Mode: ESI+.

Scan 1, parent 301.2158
# STRONG (>25%)
301.2144 [C20H29O2+ (precursor)]
# MEDIUM (5-25%)
109.1025 [C8H13+] 131.0873 [C10H11+] 133.0981 145.1000 [C11H13+] 147.1139 160.1033 161.1337 [C12H17+] 167.1052 [C10H15O2+] 171.1212 173.1297 189.0945 193.1226 [C12H17O2+] 195.1164 199.1432 205.1214 [C13H17O2+] 213.1612 [C16H21+] 229.1574 [C16H21O+] 255.1715 [C18H23O+] 259.1671 [C17H23O2+] 283.2063 [C20H27O+] 285.2239
Ion formula C20H29O2+; adduct and structure open. It comes off at 5.7 min.

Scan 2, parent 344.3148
# STRONG (>25%)
106.0874 [C4H12NO2+] 344.3149 [C20H42NO3+ (precursor)]
# MEDIUM (5-25%)
107.0869 [C8H11+] 116.0707 [C5H10NO2+] 132.0849 139.0998 169.1035 217.1520 227.1753 233.1934 239.2594 272.1679 279.2301 283.2603 [C18H35O2+] 284.2708 286.2716 [C17H36NO2+] 298.1622 326.2543 326.3037 [C20H40NO2+] 327.3093 342.2311 342.2683
Ion formula C20H42NO3+; adduct and structure open. It comes off at 7.2 min.

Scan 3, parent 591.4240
# STRONG (>25%)
411.3614 [C29H47O+] 412.3650
# MEDIUM (5-25%)
157.0990 413.3673 429.3713 [C29H49O2+] 589.4319 591.4232 [C35H59O7+ (precursor)]
# WEAK (<5%)
125.0777 145.1092 149.1312 158.1055 328.2775 360.2572 370.9470 410.2067 410.7833 411.4509 430.3717 436.3117 445.7707 474.2316 549.5727
Likely formula C35H58O7 ([M+H]+, ion C35H59O7+). It comes off at 8.1 min.
Candidates for C35H58O7 [M+H]+, with the chance of each: 0.47 CCC(CCC(C)C1CCC2C3C(=O)C=C4CC(OC5OC(CO)C(O)C(O)C5O)CCC4(C)C3CCC12C)C(C)C; 0.53 not listed

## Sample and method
Source: Cyanobacteria
Acquired on: maXis
Study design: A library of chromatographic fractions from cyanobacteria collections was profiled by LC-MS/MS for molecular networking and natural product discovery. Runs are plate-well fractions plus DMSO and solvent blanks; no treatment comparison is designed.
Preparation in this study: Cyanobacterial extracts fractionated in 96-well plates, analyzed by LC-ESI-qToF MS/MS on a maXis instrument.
Method: LC-ESI-qToF MS/MS, maXis
Dataset: Cyanobacteria
